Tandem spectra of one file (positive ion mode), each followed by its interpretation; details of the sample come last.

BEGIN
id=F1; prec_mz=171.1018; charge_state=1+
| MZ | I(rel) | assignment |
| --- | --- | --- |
| 67.055 | 0.08 | C5H7+ loss of C4H8O3 |
| 79.054 | 0.10 | C6H7+ loss of C3H8O3 |
| 81.070 | 0.23 | C6H9+ loss of C3H6O3 |
| 93.070 | 0.07 | C7H9+ loss of C2H6O3 |
| 95.049 | 0.06 | C6H7O+ loss of C3H8O2 |
| 95.086 | 0.20 | C7H11+ loss of C2H4O3 |
| 97.065 | 1.00 | C6H9O+ loss of C3H6O2 |
| 100.112 | 0.11 |  |
| 107.086 | 0.20 | C8H11+ loss of CH2O2 + H2O |
| 109.101 | 0.07 | C8H13+ loss of CH2O3 |
| 111.044 | 0.07 | C6H7O2+ loss of C3H8O |
| 111.081 | 0.05 | C7H11O+ loss of C2H4O2 |
| 123.081 | 0.21 | C8H11O+ loss of CH4O2 |
| 125.096 | 0.09 | C8H13O+ loss of CH2O2 |
| 130.967 | 0.08 |  |
| 141.091 | 0.90 | C8H13O2+ loss of CH2O |
| 148.977 | 0.08 |  |
| 153.091 | 0.14 | C9H13O2+ loss of H2O |
| 171.102 | 0.10 | C9H15O3+ (precursor) |
END
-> The ion is C9H15O3+. Estimated probability 1.00. Observed at 132 s.

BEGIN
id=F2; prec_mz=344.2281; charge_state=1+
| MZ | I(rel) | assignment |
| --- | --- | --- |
| 89.060 | 1.00 | C4H9O2+ |
| 90.063 | 0.05 |  |
| 133.086 | 0.63 | C6H13O3+ |
| 177.112 | 0.11 | C8H17O4+ loss of C6H17NO4 |
| 187.108 | 0.04 |  |
| 327.201 | 0.18 | C14H31O8+ loss of NH3 |
END
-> [M+NH4]+ of C14H30O8: heptaethylene glycol, OCCOCCOCCOCCOCCOCCOCCO, or an isomer much like it. Estimated probability 0.98. Observed at 132 s.
Structure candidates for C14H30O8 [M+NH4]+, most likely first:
  heptaethylene glycol, OCCOCCOCCOCCOCCOCCOCCO 48%
  something else 52%

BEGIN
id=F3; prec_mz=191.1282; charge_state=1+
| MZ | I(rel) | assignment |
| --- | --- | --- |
| 59.050 | 0.48 | C3H7O+ loss of C6H12O3 |
| 81.070 | 0.13 | C6H9+ loss of C3H10O4 |
| 95.086 | 0.16 | C7H11+ loss of C2H8O4 |
| 97.065 | 0.84 | C6H9O+ loss of C3H10O3 |
| 98.068 | 0.05 |  |
| 123.081 | 0.19 | C8H11O+ loss of CH8O3 |
| 135.081 | 0.08 |  |
| 141.091 | 1.00 | C8H13O2+ loss of CH6O2 |
| 142.095 | 0.09 |  |
END
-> Ion C9H19O4+, likely [M+H]+ of C9H18O4; structure open. Estimated probability 0.96. Observed at 133 s.
Structure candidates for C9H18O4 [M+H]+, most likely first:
  2-(methoxymethyl)-4,6-dimethyloxane-3,5-diol, COCC1OC(C)C(O)C(C)C1O 4%
  methyl (6S)-6,8-dihydroxyoctanoate, COC(=O)CCCCC(O)CCO 4%
  2-(methoxymethyl)-5,6-dimethyloxane-3,4-diol, COCC1OC(C)C(C)C(O)C1O 4%
  something else 88%

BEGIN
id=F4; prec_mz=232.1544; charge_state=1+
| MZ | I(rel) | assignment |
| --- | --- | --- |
| 72.081 | 0.13 |  |
| 86.097 | 0.10 |  |
| 109.101 | 0.08 | C8H13+ loss of C3H9NO4 |
| 111.081 | 0.47 | C7H11O+ loss of C4H11NO3 |
| 119.086 | 0.05 | C9H11+ loss of C2H11NO4 |
| 123.081 | 0.06 | C8H11O+ loss of C3H11NO3 |
| 125.060 | 0.08 | C7H9O2+ loss of C4H13NO2 |
| 133.102 | 0.09 | C10H13+ loss of CH9NO4 |
| 139.076 | 0.83 | C8H11O2+ loss of C3H11NO2 |
| 151.076 | 0.08 | C9H11O2+ loss of C2H11NO2 |
| 154.123 | 0.27 | C9H16NO+ loss of C2H6O3 |
| 155.126 | 0.05 |  |
| 157.086 | 0.20 | C8H13O3+ loss of C3H9NO |
| 167.070 | 0.12 |  |
| 169.086 | 0.05 | C9H13O3+ loss of C2H9NO |
| 172.133 | 1.00 | C9H18NO2+ loss of C2H4O2 |
| 173.137 | 0.12 |  |
| 179.107 | 0.09 | C11H15O2+ loss of 2 H2O + NH3 |
| 187.097 | 0.06 | C9H15O4+ loss of C2H7N |
| 196.133 | 0.09 | C11H18NO2+ loss of 2 H2O |
| 197.118 | 0.04 | C11H17O3+ loss of H2O + NH3 |
| 232.154 | 0.41 | C11H22NO4+ (precursor) |
END
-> The ion is C11H22NO4+. Estimated probability 1.00. Observed at 135 s.

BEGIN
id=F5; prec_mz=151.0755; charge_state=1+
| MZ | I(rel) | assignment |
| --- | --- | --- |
| 67.055 | 0.04 | C5H7+ loss of C4H4O2 |
| 79.054 | 0.05 | C6H7+ loss of C3H4O2 |
| 95.049 | 0.10 | C6H7O+ loss of C3H4O |
| 95.086 | 0.13 | C7H11+ loss of C2O2 |
| 105.070 | 0.14 | C8H9+ loss of CH2O2 |
| 123.081 | 1.00 | C8H11O+ loss of CO |
| 124.084 | 0.09 |  |
| 128.020 | 0.07 |  |
| 151.076 | 0.08 | C9H11O2+ (precursor) |
END
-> The ion is C9H11O2+. Estimated probability 1.00. Observed at 135 s.

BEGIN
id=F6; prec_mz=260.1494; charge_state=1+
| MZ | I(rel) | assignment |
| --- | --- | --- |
| 74.024 | 0.61 | C2H4NO2+ loss of C10H18O3 |
| 74.097 | 0.25 | C4H12N+ loss of C8H10O5 |
| 81.070 | 0.26 | C6H9+ loss of C6H13NO5 |
| 95.086 | 0.12 | C7H11+ loss of C5H11NO5 |
| 107.086 | 0.17 | C8H11+ loss of C4H11NO5 |
| 123.081 | 0.28 | C8H11O+ loss of C4H11NO4 |
| 123.117 | 0.28 | C9H15+ loss of C3H7NO5 |
| 125.096 | 0.22 | C8H13O+ loss of C4H9NO4 |
| 133.101 | 0.16 | C10H13+ loss of C2H9NO5 |
| 146.045 | 0.39 | C5H8NO4+ loss of C7H14O |
| 149.096 | 0.16 | C10H13O+ loss of C2H9NO4 |
| 151.076 | 0.15 | C9H11O2+ loss of C3H11NO3 |
| 169.122 | 0.14 | C10H17O2+ loss of C2H5NO3 |
| 187.133 | 0.39 | C10H19O3+ loss of C2H3NO2 |
| 189.128 | 0.16 |  |
| 196.134 | 1.00 | C11H18NO2+ loss of CH2O2 + H2O |
| 197.137 | 0.14 |  |
| 207.138 | 0.17 |  |
| 209.118 | 0.16 |  |
| 214.144 | 0.94 | C11H20NO3+ loss of CH2O2 |
| 225.112 | 0.13 | C12H17O4+ loss of H2O + NH3 |
| 260.149 | 0.29 | C12H22NO5+ (precursor) |
END
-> Ion C12H22NO5+, likely [M+H]+ of C12H21NO5; structure open. Estimated probability 0.97. Observed at 136 s.
Structure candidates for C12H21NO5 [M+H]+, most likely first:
  NC(CC(=O)CCCCCCCC(=O)O)C(=O)O (in silico) 13%
  something else 87%

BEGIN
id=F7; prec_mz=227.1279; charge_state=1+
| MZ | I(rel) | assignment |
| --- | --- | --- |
| 71.049 | 0.24 | C4H7O+ loss of C8H12O3 |
| 85.065 | 1.00 | C5H9O+ loss of C7H10O3 |
| 93.070 | 0.15 | C7H9+ loss of C5H10O4 |
| 95.049 | 0.45 | C6H7O+ loss of C6H12O3 |
| 99.044 | 0.57 | C5H7O2+ loss of C7H12O2 |
| 107.086 | 0.18 | C8H11+ loss of C4H8O4 |
| 109.065 | 0.18 | C7H9O+ loss of C5H10O3 |
| 119.086 | 0.19 | C9H11+ loss of C3H8O4 |
| 121.101 | 0.19 | C9H13+ loss of C3H6O4 |
| 123.081 | 0.25 | C8H11O+ loss of C4H8O3 |
| 131.086 | 0.49 | C10H11+ loss of C2H8O4 |
| 133.101 | 0.15 | C10H13+ loss of C2H6O4 |
| 145.101 | 0.27 | C11H13+ loss of CH6O4 |
| 149.096 | 0.57 | C10H13O+ loss of C2H6O3 |
| 151.112 | 0.23 | C10H15O+ loss of C2H4O3 |
| 153.091 | 0.21 | C9H13O2+ loss of C3H6O2 |
| 163.112 | 0.26 | C11H15O+ loss of CH2O2 + H2O |
| 167.107 | 0.33 | C10H15O2+ loss of C2H4O2 |
| 169.122 | 0.19 | C10H17O2+ loss of C2H2O2 |
| 191.107 | 0.58 | C12H15O2+ loss of 2 H2O |
| 209.117 | 0.41 | C12H17O3+ loss of H2O |
| 227.128 | 0.16 | C12H19O4+ (precursor) |
END
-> The ion is C12H19O4+. Estimated probability 1.00. Observed at 136 s.

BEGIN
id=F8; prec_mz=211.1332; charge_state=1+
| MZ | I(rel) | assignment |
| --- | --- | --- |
| 71.049 | 0.12 | C4H7O+ loss of C8H12O2 |
| 93.070 | 0.06 | C7H9+ loss of C5H10O3 |
| 95.049 | 0.64 | C6H7O+ loss of C6H12O2 |
| 96.052 | 0.04 |  |
| 99.044 | 1.00 | C5H7O2+ loss of C7H12O |
| 100.047 | 0.06 |  |
| 109.065 | 0.21 | C7H9O+ loss of C5H10O2 |
| 133.101 | 0.06 | C10H13+ loss of C2H6O3 |
| 135.081 | 0.13 | C9H11O+ loss of C3H8O2 |
| 151.112 | 0.10 | C10H15O+ loss of C2H4O2 |
| 153.091 | 0.24 | C9H13O2+ loss of C3H6O |
| 169.122 | 0.24 | C10H17O2+ loss of C2H2O |
| 211.133 | 0.05 | C12H19O3+ (precursor) |
END
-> The ion is C12H19O3+. Estimated probability 1.00. Observed at 137 s.

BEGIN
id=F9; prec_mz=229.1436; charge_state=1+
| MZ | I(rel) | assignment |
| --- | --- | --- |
| 70.065 | 0.07 |  |
| 71.049 | 0.11 | C4H7O+ loss of C8H14O3 |
| 93.070 | 0.06 | C7H9+ loss of C5H12O4 |
| 95.049 | 0.72 | C6H7O+ loss of C6H14O3 |
| 95.086 | 0.06 | C7H11+ loss of C5H10O4 |
| 96.053 | 0.05 |  |
| 99.044 | 1.00 | C5H7O2+ loss of C7H14O2 |
| 100.047 | 0.05 |  |
| 105.070 | 0.05 | C8H9+ loss of C4H12O4 |
| 107.086 | 0.04 | C8H11+ loss of C4H10O4 |
| 109.065 | 0.29 | C7H9O+ loss of C5H12O3 |
| 133.101 | 0.08 | C10H13+ loss of C2H8O4 |
| 135.081 | 0.14 | C9H11O+ loss of C3H10O3 |
| 151.112 | 0.16 | C10H15O+ loss of C2H6O3 |
| 153.091 | 0.31 | C9H13O2+ loss of C3H8O2 |
| 157.084 | 0.07 |  |
| 169.122 | 0.34 | C10H17O2+ loss of C2H4O2 |
| 183.092 | 0.27 |  |
| 211.133 | 0.11 | C12H19O3+ loss of H2O |
END
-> Ion C12H21O4+, likely [M+H]+ of C12H20O4; structure open. Estimated probability 0.94. Observed at 138 s.

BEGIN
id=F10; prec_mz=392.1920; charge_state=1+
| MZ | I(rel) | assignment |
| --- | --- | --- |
| 70.065 | 0.11 |  |
| 72.081 | 0.09 |  |
| 84.044 | 0.05 |  |
| 84.081 | 0.06 |  |
| 86.097 | 0.29 |  |
| 107.049 | 0.06 | C7H7O+ |
| 116.071 | 0.13 |  |
| 118.086 | 0.06 |  |
| 120.081 | 0.11 |  |
| 149.023 | 0.31 | C8H5O3+ |
| 150.027 | 0.05 |  |
| 159.092 | 0.05 |  |
| 163.075 | 0.10 | C10H11O2+ |
| 167.070 | 0.06 | C9H11O3+ |
| 182.081 | 0.05 | C9H12NO3+ |
| 188.071 | 0.11 | C11H10NO2+ |
| 195.102 | 1.00 | C11H15O3+ loss of C6H15NO6 |
| 196.105 | 0.13 |  |
| 216.088 | 0.10 |  |
| 231.113 | 0.05 |  |
| 249.134 | 0.13 | C11H21O6+ loss of C6H9NO3 |
| 300.109 | 0.08 |  |
END
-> The ion is C17H30NO9+. Estimated probability 0.99. Observed at 140 s.

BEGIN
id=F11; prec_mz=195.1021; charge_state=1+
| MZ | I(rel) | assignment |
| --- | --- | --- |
| 73.029 | 0.22 | C3H5O2+ loss of C8H10O |
| 81.070 | 0.19 | C6H9+ loss of C5H6O3 |
| 89.060 | 1.00 |  |
| 93.070 | 0.18 | C7H9+ loss of C4H6O3 |
| 95.085 | 0.13 | C7H11+ loss of C4H4O3 |
| 99.044 | 0.12 | C5H7O2+ loss of C6H8O |
| 107.049 | 0.41 | C7H7O+ loss of C4H8O2 |
| 107.086 | 0.16 | C8H11+ loss of C3H4O3 |
| 113.964 | 0.13 |  |
| 125.060 | 0.18 | C7H9O2+ loss of C4H6O |
| 133.086 | 0.23 |  |
| 134.105 | 0.12 |  |
| 135.081 | 0.34 | C9H11O+ loss of C2H4O2 |
| 135.117 | 0.12 |  |
| 137.060 | 0.12 | C8H9O2+ loss of C3H6O |
| 137.096 | 0.17 | C9H13O+ loss of C2H2O2 |
| 151.039 | 0.18 | C8H7O3+ loss of C3H8 |
| 151.075 | 0.15 | C9H11O2+ loss of C2H4O |
| 163.075 | 0.23 | C10H11O2+ loss of CH4O |
| 167.071 | 0.21 | C9H11O3+ loss of C2H4 |
| 179.070 | 0.21 | C10H11O3+ loss of CH4 |
| 195.102 | 0.39 | C11H15O3+ (precursor) |
END
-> Ion C11H15O3+, likely [M+H]+ of C11H14O3; structure open. Estimated probability 1.00. Observed at 140 s.
Structure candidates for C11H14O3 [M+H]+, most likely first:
  Methoxyeugenol, C=CCc1cc(OC)c(O)c(OC)c1 14%
  something else 86%

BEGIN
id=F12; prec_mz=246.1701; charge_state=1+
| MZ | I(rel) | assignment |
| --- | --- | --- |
| 81.070 | 0.18 | C6H9+ loss of C6H15NO4 |
| 86.060 | 0.32 | C4H8NO+ loss of C8H16O3 |
| 86.097 | 0.35 | C5H12N+ loss of C7H12O4 |
| 95.049 | 0.19 | C6H7O+ loss of C6H17NO3 |
| 99.044 | 0.27 | C5H7O2+ loss of C7H17NO2 |
| 101.060 | 0.10 | C5H9O2+ loss of C7H15NO2 |
| 109.065 | 0.12 | C7H9O+ loss of C5H15NO3 |
| 124.087 | 0.23 |  |
| 133.102 | 0.18 | C10H13+ loss of C2H11NO4 |
| 144.110 | 0.11 |  |
| 151.112 | 0.13 | C10H15O+ loss of C2H9NO3 |
| 153.091 | 0.21 | C9H13O2+ loss of C3H11NO2 |
| 154.123 | 0.28 | C9H16NO+ loss of C3H8O3 |
| 167.107 | 0.15 | C10H15O2+ loss of C2H9NO2 |
| 169.122 | 0.11 | C10H17O2+ loss of C2H7NO2 |
| 172.133 | 1.00 | C9H18NO2+ loss of C3H6O2 |
| 182.154 | 0.10 | C11H20NO+ loss of CH2O2 + H2O |
| 184.134 | 0.20 | C10H18NO2+ loss of C2H6O2 |
| 193.123 | 0.19 | C12H17O2+ loss of 2 H2O + NH3 |
| 210.149 | 0.27 | C12H20NO2+ loss of 2 H2O |
| 211.133 | 0.39 | C12H19O3+ loss of H2O + NH3 |
| 228.160 | 0.27 | C12H22NO3+ loss of H2O |
END
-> The ion is C12H24NO4+. Estimated probability 0.99. Observed at 140 s.

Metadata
Source: Homo sapiens
Acquired on: Q Exactive
Study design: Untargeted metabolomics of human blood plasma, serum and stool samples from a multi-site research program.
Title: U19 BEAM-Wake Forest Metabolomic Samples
Keywords: Serum, Plasma, Fecal
